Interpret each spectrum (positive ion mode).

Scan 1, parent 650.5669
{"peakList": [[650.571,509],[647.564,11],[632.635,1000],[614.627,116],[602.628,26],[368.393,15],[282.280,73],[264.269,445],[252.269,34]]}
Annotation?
No annotation. Retention 530 s.

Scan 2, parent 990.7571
{"peakList": [[990.754,1000,"C65H100NO6+ (precursor)"],[973.724,28],[671.501,84],[669.490,60,"C45H65O4+"],[647.504,19,"C43H67O4+"],[645.489,135,"C43H65O4+"],[385.277,14],[359.260,9,"C23H35O3+"],[269.223,9],[203.178,7]]}
Best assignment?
Ion formula C65H100NO6+; adduct and structure open. Class: Glycerolipids. Retention 577 s.

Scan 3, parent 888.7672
{"peakList": [[871.739,1000,"C55H99O7+ loss of NH3"],[853.733,99,"C55H97O6+ loss of H2O + NH3"],[621.489,125],[615.498,577,"C39H67O5+"],[591.498,196,"C37H67O5+"],[589.484,399,"C37H65O5+"],[577.519,241,"C37H69O4+"],[575.503,239,"C37H67O4+"],[569.458,342],[543.440,259,"C35H59O4+"]]}
Best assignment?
Ion C55H102NO7+, likely [M+NH4]+ of C55H98O7; structure open. Class: Glycerolipids. Retention 566 s.

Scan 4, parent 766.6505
{"peakList": [[766.654,1000,"C46H88NO7+ (precursor)"],[707.511,17],[604.601,17],[588.616,20],[586.607,23],[586.587,34],[581.544,37],[264.271,128,"C18H34N+"],[252.269,17,"C17H34N+"],[184.074,27,"C9H12O4+•"]]}
Identity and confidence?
Ion C46H88NO7+, likely [M+H-H2O]+ of C46H89NO8; structure open. Retention 471 s.

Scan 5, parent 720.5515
{"peakList": [[579.536,1000,"C37H71O4+ loss of C2H8NO4P"],[296.298,11],[253.254,12],[184.074,151,"C5H15NO4P+"]]}
Which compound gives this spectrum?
Ion formula C39H79NO8P+; adduct and structure open. Class: Glycerophospholipids. Retention 429 s.

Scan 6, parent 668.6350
{"peakList": [[668.634,788,"C45H82NO2+ (precursor)"],[651.608,335,"C45H79O2+ loss of NH3"],[371.367,896,"C27H47+"],[370.356,245],[369.352,1000,"C27H45+"],[281.248,95,"C18H33O2+"],[263.238,99,"C18H31O+"],[245.229,109,"C18H29+"],[149.132,75,"C11H17+"],[135.118,55,"C10H15+"]]}
What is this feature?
[M+NH4]+ of CE 18:1, C45H78O2 (rule-based lipid annotation). Retention 650 s.

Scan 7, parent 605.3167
{"peakList": [[605.315,1000,"C33H51O6P2+ (precursor)"],[549.254,60],[493.189,38],[343.086,36],[335.178,212],[297.125,47],[279.115,269],[271.207,109,"C19H27O+"],[223.052,86,"C11H12O3P+"],[215.143,43,"C15H19O+"]]}
Which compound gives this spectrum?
Tentative: Bis (2,4-di-tert-butylphenyl) pentaerythritol diphosphite (C33H50O6P2, [M+H]+), CC(C)(C)c1ccc(OP2OCC3(CO2)COP(Oc2ccc(C(C)(C)C)cc2C(C)(C)C)OC3)c(C(C)(C)C)c1, or a close isomer. Retention 441 s.

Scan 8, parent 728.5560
{"peakList": [[728.561,1000,"C41H79NO7P+ (precursor)"],[710.547,28,"C41H77NO6P+ loss of H2O"],[587.541,153,"C39H71O3+ loss of C2H8NO4P"],[565.529,18],[460.951,21],[392.292,141,"C20H43NO4P+"],[390.280,74],[339.291,195,"C21H39O3+"],[337.274,268,"C21H37O3+"],[184.073,23,"C5H15NO4P+"]]}
What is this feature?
Ion formula C41H79NO7P+; adduct and structure open. Class: Glycerophospholipids. Retention 435 s.

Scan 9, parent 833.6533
{"peakList": [[833.652,1000,"C47H91N2NaO6P+ (precursor)"],[774.580,209,"C44H82NNaO6P+ loss of C3H9N"],[746.603,6],[650.585,152],[184.074,15]]}
Best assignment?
Lipid SM 42:3;O2 (C47H91N2O6P, [M+Na]+); chains and positions are not fixed. Retention 447 s.

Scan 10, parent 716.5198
{"peakList": [[575.502,1000],[520.968,19],[506.991,14],[460.946,23],[446.946,16],[239.239,16],[184.074,125,"C5H15NO4P+"]]}
What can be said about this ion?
The ion is best explained as C39H75NO8P+. Retention 376 s.

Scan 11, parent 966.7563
{"peakList": [[966.755,1000,"C63H100NO6+ (precursor)"],[949.728,58,"C63H97O6+ loss of NH3"],[669.487,34,"C45H65O4+"],[647.504,175,"C43H67O4+"],[645.487,8,"C43H65O4+"],[621.489,186,"C41H65O4+"],[337.275,32,"C21H37O3+"],[311.238,9,"C22H31O+"],[285.220,7],[201.163,7]]}
What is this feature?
triacylglycerol; TG 60:13; C63H96O6; [M+NH4]+. Retention 576 s.

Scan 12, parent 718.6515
{"peakList": [[718.651,565,"C49H84NO2+ (precursor)"],[701.626,32],[397.384,1000,"C29H49+"],[369.352,713,"C27H45+"],[287.274,19],[257.227,18],[243.212,31],[161.132,34],[147.117,25],[135.116,18]]}
What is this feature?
[M+NH4]+ of CE 22:4, C49H80O2 (rule-based lipid annotation). Retention 650 s.

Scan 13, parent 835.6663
{"peakList": [[835.668,1000,"C47H93N2NaO6P+ (precursor)"],[833.002,5],[776.596,227,"C44H84NNaO6P+ loss of C3H9N"],[652.603,138],[184.074,8]]}
What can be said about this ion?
Lipid SM 42:2;O2 (C47H93N2O6P, [M+Na]+); chains and positions are not fixed. Retention 470 s.

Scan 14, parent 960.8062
{"peakList": [[960.804,1000,"C62H106NO6+ (precursor)"],[943.785,44,"C62H103O6+ loss of NH3"],[943.752,19],[925.782,29],[878.735,170,"C57H98O6+•"],[663.538,38,"C44H71O4+"],[661.513,16],[647.504,41,"C43H67O4+"],[639.536,19,"C42H71O4+"],[615.535,205,"C40H71O4+"]]}
What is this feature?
[M+NH4]+ of TG 59:9, C62H102O6 (rule-based lipid annotation). Only the total of carbons and double bonds is known. Retention 612 s.

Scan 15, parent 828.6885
{"peakList": [[828.686,1000,"C48H95NO7P+ (precursor)"],[811.661,7,"C48H92O7P+ loss of NH3"],[810.580,8],[769.475,29],[724.549,7],[645.504,12],[645.477,24],[495.397,16,"C30H56O3P+"],[467.376,11],[184.073,134,"C5H15NO4P+"]]}
Annotation?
ether phosphatidylcholine; PC O-40:2; C48H94NO7P; [M+H]+. Retention 524 s.

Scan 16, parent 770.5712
{"peakList": [[770.571,1000,"C43H81NO8P+ (precursor)"],[768.108,8],[753.558,23],[581.544,293],[580.540,64],[579.536,49,"C37H71O4+ loss of C6H10NO4P"],[184.074,249,"C5H15NO4P+"],[125.000,6]]}
Identity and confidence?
The ion is best explained as C43H81NO8P+. Retention 370 s.

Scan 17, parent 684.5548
{"peakList": [[684.556,1000,"C43H74NO5+ (precursor)"],[667.528,399],[649.588,44],[649.517,244],[643.292,44],[387.291,141,"C25H39O3+"],[385.273,55],[339.289,333,"C21H39O3+"],[337.272,292],[311.257,47]]}
Which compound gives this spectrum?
Level 3: DG 40:7 | C43H70O5 | [M+NH4]+. Retention 438 s.

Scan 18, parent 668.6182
{"peakList": [[668.620,1000,"C41H82NO5+ (precursor)"],[608.459,47],[352.220,29],[340.292,16],[324.232,20],[296.203,48],[295.193,31,"C17H27O4+"],[100.112,425,"C6H14N+"],[83.087,30,"C6H11+"],[55.062,16]]}
What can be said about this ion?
Best ion formula, uncertain: C41H82NO5+. Retention 474 s.

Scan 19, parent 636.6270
{"peakList": [[636.631,230,"C41H82NO3+ (precursor)"],[618.619,1000,"C41H80NO2+ loss of H2O"],[601.519,17],[600.613,90,"C41H78NO+ loss of 2 H2O"],[588.602,25],[282.282,47,"C18H36NO+"],[268.264,20],[264.269,327,"C18H34N+"],[252.271,31],[250.252,98]]}
Best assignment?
ceramide; Cer 41:1;O2; C41H81NO3; [M+H]+. Only the total of carbons and double bonds is known. Retention 522 s.

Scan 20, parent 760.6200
{"peakList": [[619.605,690,"C41H79O3+ loss of C2H8NO4P"],[505.106,162],[504.109,66],[431.088,87],[343.016,89],[341.017,74],[283.049,125],[282.052,112],[281.052,216],[184.074,1000,"C5H15NO4P+"]]}
Which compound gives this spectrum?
Precursor ion composition C43H87NO7P+; no structure assigned. Retention 503 s.

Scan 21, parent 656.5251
{"peakList": [[656.527,868,"C41H70NO5+ (precursor)"],[639.499,334,"C41H67O5+ loss of NH3"],[621.542,69],[621.491,116,"C41H65O4+ loss of H2O + NH3"],[359.260,154,"C23H35O3+"],[337.275,1000,"C21H37O3+"],[285.223,86,"C20H29O+"],[267.213,76,"C20H27+"],[201.164,46,"C15H21+"],[185.133,20]]}
Annotation?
DG 18:2_20:5, C41H66O5, [M+NH4]+; diacylglycerol by its class-specific fragments. Retention 409 s.

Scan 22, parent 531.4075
{"peakList": [[531.407,1000,"C30H59O5S+ (precursor)"],[432.345,20,"C28H48OS+•"],[369.057,23],[369.011,27],[345.210,106,"C18H33O4S+ loss of C12H26O"],[273.193,72],[123.013,36,"C3H7O3S+"],[111.117,20,"C8H15+"],[105.002,121,"C3H5O2S+"],[85.103,21,"C6H13+"]]}
What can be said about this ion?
Ion C30H59O5S+, likely [M+H]+ of C30H58O5S; structure open. Class: Carboxylic acids and derivatives. Retention 346 s.
Candidates for C30H58O5S [M+H]+, with the chance of each: CCCCCCCCCCCCOC(=O)CCSCCC(=O)OCCCCCCCCCCCCO (in silico) 0.14; Didodecyl 3,3'-sulphinylbispropionate, CCCCCCCCCCCCOC(=O)CC[S+]([O-])CCC(=O)OCCCCCCCCCCCC 0.13; CCCCCCCCCCCCOC(=O)CCSCCC(=O)OCCCCCCC(O)CCCCC 0.08; something else 0.65

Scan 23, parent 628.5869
{"peakList": [[628.587,132,"C38H78NO5+ (precursor)"],[611.563,25],[593.551,1000,"C38H73O4+ loss of H2O + NH3"],[341.306,165,"C21H41O3+"],[327.290,155,"C20H39O3+"]]}
What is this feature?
Ion C38H78NO5+, likely [M+NH4]+ of C38H74O5; structure open. Retention 512 s.

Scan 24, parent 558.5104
{"peakList": [[558.509,70,"C33H68NO5+ (precursor)"],[541.479,35],[523.472,1000,"C33H63O4+ loss of H2O + NH3"],[521.803,12],[341.304,17],[313.275,108,"C19H37O3+"],[285.243,109,"C17H33O3+"],[257.211,15]]}
Annotation?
Best ion formula, uncertain: C33H68NO5+. Retention 441 s.

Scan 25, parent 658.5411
{"peakList": [[658.543,1000,"C41H72NO5+ (precursor)"],[641.514,426,"C41H69O5+ loss of NH3"],[623.512,215],[361.275,81,"C23H37O3+"],[359.260,117,"C23H35O3+"],[339.291,831,"C21H39O3+"],[337.275,435,"C21H37O3+"],[287.238,52,"C20H31O+"],[285.223,77,"C20H29O+"],[267.212,53,"C20H27+"]]}
Annotation?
diacylglycerol; DG 38:6; C41H68O5; [M+NH4]+. Retention 433 s.

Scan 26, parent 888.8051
{"peakList": [[871.756,100],[871.729,73],[871.702,65],[787.609,107],[603.535,66,"C39H71O4+"],[599.506,63],[577.520,1000,"C37H69O4+"],[575.506,319,"C37H67O4+"],[573.498,58],[88.113,181]]}
What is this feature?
Ion formula C56H106NO6+; adduct and structure open. Retention 596 s.

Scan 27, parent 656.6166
{"peakList": [[656.620,181,"C40H82NO5+ (precursor)"],[639.592,31],[621.583,1000,"C40H77O4+ loss of H2O + NH3"],[439.378,20],[383.353,13],[369.340,13],[355.320,184,"C22H43O3+"],[341.305,162,"C21H41O3+"],[327.294,15]]}
What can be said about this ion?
Best ion formula, uncertain: C40H82NO5+. Retention 540 s.

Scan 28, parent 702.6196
{"peakList": [[702.617,428,"C48H80NO2+ (precursor)"],[685.591,27],[383.368,1000,"C28H47+"],[381.352,224,"C28H45+"],[369.352,196,"C27H45+"],[257.224,21],[243.211,25],[161.132,33],[147.116,25],[135.117,23]]}
Which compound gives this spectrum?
Ion formula C48H80NO2+; adduct and structure open. Retention 629 s.

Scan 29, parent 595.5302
{"peakList": [[595.533,388,"C37H71O5+ (precursor)"],[577.518,1000,"C37H69O4+ loss of H2O"],[370.358,14],[339.289,494,"C21H39O3+"],[313.274,566,"C19H37O3+"],[283.280,11],[265.261,70],[264.271,30],[257.245,21],[239.237,26]]}
What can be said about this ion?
Best ion formula, uncertain: C37H71O5+. Retention 477 s.

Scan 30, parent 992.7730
{"peakList": [[992.772,1000,"C65H102NO6+ (precursor)"],[989.598,20],[975.747,131,"C65H99O6+ loss of NH3"],[695.506,117,"C47H67O4+"],[649.523,24,"C43H69O4+"],[647.504,570,"C43H67O4+"],[385.275,14],[337.275,41,"C21H37O3+"],[311.239,35,"C22H31O+"],[293.228,25,"C22H29+"]]}
Annotation?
Level 3: TG 62:14 | C65H98O6 | [M+NH4]+. Retention 585 s.

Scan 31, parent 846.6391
{"peakList": [[846.636,1000,"C50H89NO7P+ (precursor)"],[788.620,241],[787.584,12],[787.554,23],[684.649,8],[666.643,8],[663.539,8],[534.970,9],[520.955,7],[184.074,135,"C5H15NO4P+"]]}
Which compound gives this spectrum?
ether phosphatidylcholine; PC O-42:7; C50H88NO7P; [M+H]+. Retention 473 s.

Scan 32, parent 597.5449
{"peakList": [[597.546,40,"C37H73O5+ (precursor)"],[579.536,1000,"C37H71O4+ loss of H2O"],[341.307,171,"C21H41O3+"],[313.275,153,"C19H37O3+"]]}
Which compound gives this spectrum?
Ion C37H73O5+, likely [M+H]+ of C37H72O5; structure open. Class: Glycerolipids. Retention 499 s.

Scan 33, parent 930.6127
{"peakList": [[930.607,203,"C49H89NO13P+ (precursor)"],[913.628,23],[913.584,114,"C49H86O13P+ loss of NH3"],[886.535,27],[870.500,32],[831.570,19],[830.572,73,"C48H81NO8P+ loss of CH8O5"],[826.559,25],[653.550,1000],[367.326,17]]}
Annotation?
[M+NH4]+ of PI 40:5, C49H85O13P (rule-based lipid annotation). Retention 353 s.

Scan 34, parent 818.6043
{"peakList": [[818.604,1000,"C48H85NO7P+ (precursor)"],[811.606,9],[810.598,12],[809.595,8],[806.568,23],[760.575,116,"C46H81O6P+•"],[759.579,10],[759.497,22],[635.503,25],[184.074,157,"C5H15NO4P+"]]}
What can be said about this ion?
Lipid: PC O-40:7 (C48H84NO7P, [M+H]+). Retention 396 s.

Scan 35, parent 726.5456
{"peakList": [[726.543,1000,"C41H77NO7P+ (precursor)"],[709.509,10],[708.541,8],[585.522,532],[460.284,21],[390.275,173],[339.289,14],[337.274,303,"C21H37O3+"],[305.283,6],[292.302,10]]}
What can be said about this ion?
Ion formula C41H77NO7P+; adduct and structure open. Retention 408 s.

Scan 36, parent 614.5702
{"peakList": [[614.574,117,"C37H76NO5+ (precursor)"],[597.547,34],[579.536,1000,"C37H71O4+ loss of H2O + NH3"],[341.307,204,"C21H41O3+"],[313.275,184,"C19H37O3+"]]}
What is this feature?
Best ion formula, uncertain: C37H76NO5+. Retention 494 s.

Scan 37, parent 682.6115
{"peakList": [[682.609,497,"C45H80NO3+ (precursor)"],[665.465,149],[497.277,50],[496.248,44],[385.349,64,"C27H45O+"],[369.352,1000,"C27H45+"],[367.337,126,"C27H43+"],[297.246,68],[243.224,41],[161.135,96]]}
Identity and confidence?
Lipid CE 18:2;O (C45H76O3, [M+NH4]+); chains and positions are not fixed. Retention 591 s.

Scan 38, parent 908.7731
{"peakList": [[908.771,1000,"C58H102NO6+ (precursor)"],[891.746,120,"C58H99O6+ loss of NH3"],[635.504,89,"C42H67O4+"],[623.507,28,"C41H67O4+"],[611.504,80,"C40H67O4+"],[609.493,27,"C40H65O4+"],[589.519,100,"C38H69O4+"],[587.503,32,"C38H67O4+"],[575.504,207,"C37H67O4+"],[563.504,33,"C36H67O4+"]]}
Best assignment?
[M+NH4]+ of TG 55:7, C58H98O6 (rule-based lipid annotation). Only the total of carbons and double bonds is known. Retention 604 s.

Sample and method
Run type: pooled QC
Study: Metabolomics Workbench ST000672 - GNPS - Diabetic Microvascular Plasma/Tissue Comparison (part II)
